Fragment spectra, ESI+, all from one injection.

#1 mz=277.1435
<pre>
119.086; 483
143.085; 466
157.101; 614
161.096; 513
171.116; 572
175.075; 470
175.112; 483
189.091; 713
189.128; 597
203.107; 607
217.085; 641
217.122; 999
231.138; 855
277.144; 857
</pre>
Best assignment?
Composition C16H21O4+; not identified further. RT 6.2 min.
Peak formulas, by exact mass: 119.086 C9H11+; 143.085 C11H11+; 157.101 C12H13+; 161.096 C11H13O+; 171.116 C13H15+; 175.075 C11H11O2+; 175.112 C12H15O+; 189.091 C12H13O2+ (loss of C4H8O2); 189.128 C13H17O+ (loss of C3H4O3); 203.107 C13H15O2+ (loss of C3H6O2); 217.122 C14H17O2+ (loss of C2H4O2); 231.138 C15H19O2+ (loss of CH2O2); 277.144 precursor

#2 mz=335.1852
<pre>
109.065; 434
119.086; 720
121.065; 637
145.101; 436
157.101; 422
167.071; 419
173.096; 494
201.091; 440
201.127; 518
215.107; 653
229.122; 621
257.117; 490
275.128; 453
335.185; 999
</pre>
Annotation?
Composition C19H27O5+; not identified further. RT 6.0 min.
Peak formulas, by exact mass: 109.065 C7H9O+; 119.086 C9H11+; 121.065 C8H9O+; 145.101 C11H13+; 157.101 C12H13+; 167.071 C9H11O3+; 173.096 C12H13O+; 201.091 C13H13O2+; 215.107 C14H15O2+; 229.122 C15H17O2+; 257.117 C16H17O3+ (loss of C3H10O2); 275.128 C16H19O4+ (loss of C3H8O); 335.185 precursor

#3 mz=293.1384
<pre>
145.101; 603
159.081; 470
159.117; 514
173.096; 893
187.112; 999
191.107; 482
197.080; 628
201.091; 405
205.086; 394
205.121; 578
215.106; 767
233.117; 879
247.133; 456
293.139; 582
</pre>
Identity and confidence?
Composition C16H21O5+; not identified further. RT 6.0 min.
Peak formulas, by exact mass: 145.101 C11H13+; 159.081 C11H11O+; 159.117 C12H15+; 173.096 C12H13O+; 187.112 C13H15O+; 191.107 C12H15O2+; 201.091 C13H13O2+ (loss of C3H8O3); 205.086 C12H13O3+ (loss of C4H8O2); 215.106 C14H15O2+ (loss of C2H6O3); 233.117 C14H17O3+ (loss of C2H4O2); 247.133 C15H19O3+ (loss of CH2O2); 293.139 precursor

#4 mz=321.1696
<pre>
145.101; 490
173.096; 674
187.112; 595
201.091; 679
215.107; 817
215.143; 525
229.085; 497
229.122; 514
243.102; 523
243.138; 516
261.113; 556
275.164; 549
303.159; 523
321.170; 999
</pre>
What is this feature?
Composition C18H25O5+; not identified further. RT 6.2 min.
Peak formulas, by exact mass: 145.101 C11H13+; 173.096 C12H13O+; 187.112 C13H15O+; 201.091 C13H13O2+; 215.107 C14H15O2+; 215.143 C15H19O+; 229.122 C15H17O2+ (loss of C3H8O3); 243.102 C15H15O3+ (loss of C3H10O2); 243.138 C16H19O2+ (loss of C2H6O3); 261.113 C15H17O4+ (loss of C3H8O); 275.164 C17H23O3+ (loss of CH2O2); 321.170 precursor

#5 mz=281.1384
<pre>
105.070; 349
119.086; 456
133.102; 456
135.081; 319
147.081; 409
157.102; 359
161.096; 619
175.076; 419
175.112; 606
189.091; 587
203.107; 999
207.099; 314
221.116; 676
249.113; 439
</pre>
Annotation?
Likely formula C15H20O5 ([M+H]+, ion C15H21O5+). RT 6.1 min.
Peak formulas, by exact mass: 105.070 C8H9+; 119.086 C9H11+; 133.102 C10H13+; 135.081 C9H11O+; 147.081 C10H11O+; 157.102 C12H13+; 161.096 C11H13O+; 175.076 C11H11O2+; 175.112 C12H15O+; 189.091 C12H13O2+ (loss of C3H8O3); 203.107 C13H15O2+ (loss of C2H6O3); 249.113 C14H17O4+ (loss of CH4O)

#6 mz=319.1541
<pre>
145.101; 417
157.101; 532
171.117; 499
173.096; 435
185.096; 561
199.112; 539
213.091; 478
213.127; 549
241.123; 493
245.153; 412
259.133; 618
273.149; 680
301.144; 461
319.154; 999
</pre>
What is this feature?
Composition C18H23O5+; not identified further. RT 6.0 min.
Peak formulas, by exact mass: 145.101 C11H13+; 157.101 C12H13+; 171.117 C13H15+; 173.096 C12H13O+; 185.096 C13H13O+; 199.112 C14H15O+; 213.091 C14H13O2+; 213.127 C15H17O+; 241.123 C16H17O2+ (loss of C2H6O3); 259.133 C16H19O3+ (loss of C2H4O2); 273.149 C17H21O3+ (loss of CH2O2); 301.144 C18H21O4+ (loss of H2O); 319.154 precursor

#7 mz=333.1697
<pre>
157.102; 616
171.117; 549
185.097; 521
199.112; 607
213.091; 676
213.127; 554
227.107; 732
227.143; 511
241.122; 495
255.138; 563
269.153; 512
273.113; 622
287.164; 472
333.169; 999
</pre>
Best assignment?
Composition C19H25O5+; not identified further. RT 6.1 min.
Peak formulas, by exact mass: 157.102 C12H13+; 171.117 C13H15+; 185.097 C13H13O+; 199.112 C14H15O+; 213.091 C14H13O2+; 213.127 C15H17O+; 227.107 C15H15O2+; 227.143 C16H19O+; 241.122 C16H17O2+ (loss of C3H8O3); 255.138 C17H19O2+ (loss of C2H6O3); 273.113 C16H17O4+ (loss of C3H8O); 333.169 precursor

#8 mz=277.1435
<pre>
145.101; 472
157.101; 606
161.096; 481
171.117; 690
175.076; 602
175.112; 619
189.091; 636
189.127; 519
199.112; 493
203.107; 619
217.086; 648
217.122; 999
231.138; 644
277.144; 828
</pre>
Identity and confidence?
Composition C16H21O4+; not identified further. RT 6.3 min.
Peak formulas, by exact mass: 145.101 C11H13+; 157.101 C12H13+; 161.096 C11H13O+; 171.117 C13H15+; 175.076 C11H11O2+; 175.112 C12H15O+; 189.091 C12H13O2+ (loss of C4H8O2); 189.127 C13H17O+ (loss of C3H4O3); 199.112 C14H15O+ (loss of C2H6O3); 203.107 C13H15O2+ (loss of C3H6O2); 217.086 C13H13O3+ (loss of C3H8O); 217.122 C14H17O2+ (loss of C2H4O2); 231.138 C15H19O2+ (loss of CH2O2); 277.144 precursor

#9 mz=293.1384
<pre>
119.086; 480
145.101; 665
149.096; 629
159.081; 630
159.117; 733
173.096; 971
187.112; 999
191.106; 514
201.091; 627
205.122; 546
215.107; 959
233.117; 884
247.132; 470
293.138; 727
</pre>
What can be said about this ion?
Composition C16H21O5+; not identified further. RT 6.1 min.
Peak formulas, by exact mass: 119.086 C9H11+; 145.101 C11H13+; 149.096 C10H13O+; 159.081 C11H11O+; 159.117 C12H15+; 173.096 C12H13O+; 187.112 C13H15O+; 191.106 C12H15O2+; 201.091 C13H13O2+ (loss of C3H8O3); 205.122 C13H17O2+ (loss of C3H4O3); 215.107 C14H15O2+ (loss of C2H6O3); 293.138 precursor

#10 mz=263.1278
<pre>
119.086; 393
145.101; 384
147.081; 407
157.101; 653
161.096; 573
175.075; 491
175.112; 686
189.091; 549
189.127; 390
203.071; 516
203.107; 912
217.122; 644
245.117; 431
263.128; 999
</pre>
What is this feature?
Composition C15H19O4+; not identified further. RT 6.0 min.
Peak formulas, by exact mass: 119.086 C9H11+; 145.101 C11H13+; 147.081 C10H11O+; 157.101 C12H13+; 161.096 C11H13O+; 175.075 C11H11O2+ (loss of C4H8O2); 175.112 C12H15O+ (loss of C3H4O3); 189.091 C12H13O2+ (loss of C3H6O2); 189.127 C13H17O+ (loss of C2H2O3); 203.071 C12H11O3+ (loss of C3H8O); 203.107 C13H15O2+ (loss of C2H4O2); 217.122 C14H17O2+ (loss of CH2O2); 245.117 C15H17O3+ (loss of H2O); 263.128 precursor

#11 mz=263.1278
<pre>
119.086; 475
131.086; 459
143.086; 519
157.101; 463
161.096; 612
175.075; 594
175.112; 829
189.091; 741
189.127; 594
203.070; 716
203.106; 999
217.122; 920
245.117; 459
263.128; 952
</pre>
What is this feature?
Composition C15H19O4+; not identified further. RT 6.1 min.
Peak formulas, by exact mass: 119.086 C9H11+; 131.086 C10H11+; 143.086 C11H11+; 157.101 C12H13+; 161.096 C11H13O+; 175.075 C11H11O2+ (loss of C4H8O2); 175.112 C12H15O+ (loss of C3H4O3); 189.091 C12H13O2+ (loss of C3H6O2); 189.127 C13H17O+ (loss of C2H2O3); 203.070 C12H11O3+ (loss of C3H8O); 203.106 C13H15O2+ (loss of C2H4O2); 217.122 C14H17O2+ (loss of CH2O2); 245.117 C15H17O3+ (loss of H2O); 263.128 precursor

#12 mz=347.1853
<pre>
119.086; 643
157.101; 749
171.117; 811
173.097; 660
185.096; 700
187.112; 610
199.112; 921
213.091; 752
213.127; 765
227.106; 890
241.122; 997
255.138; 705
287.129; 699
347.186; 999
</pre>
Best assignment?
Composition C20H27O5+; not identified further. RT 6.1 min.
Peak formulas, by exact mass: 119.086 C9H11+; 157.101 C12H13+; 171.117 C13H15+; 173.097 C12H13O+; 185.096 C13H13O+; 187.112 C13H15O+; 199.112 C14H15O+; 213.091 C14H13O2+; 213.127 C15H17O+; 241.122 C16H17O2+; 255.138 C17H19O2+ (loss of C3H8O3); 287.129 C17H19O4+ (loss of C3H8O); 347.186 precursor

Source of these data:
Source given for the study: environmental samples
Instrument: Q Exactive HF
Study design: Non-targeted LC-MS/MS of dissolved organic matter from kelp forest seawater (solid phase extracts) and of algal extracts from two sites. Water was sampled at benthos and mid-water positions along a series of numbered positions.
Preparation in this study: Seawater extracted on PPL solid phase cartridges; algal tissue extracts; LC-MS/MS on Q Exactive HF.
Sample metadata: water position: Benthos; extract: PPL solid phase extraction; setting: kelp forest site 1; material: seawater dissolved organic matter
Title: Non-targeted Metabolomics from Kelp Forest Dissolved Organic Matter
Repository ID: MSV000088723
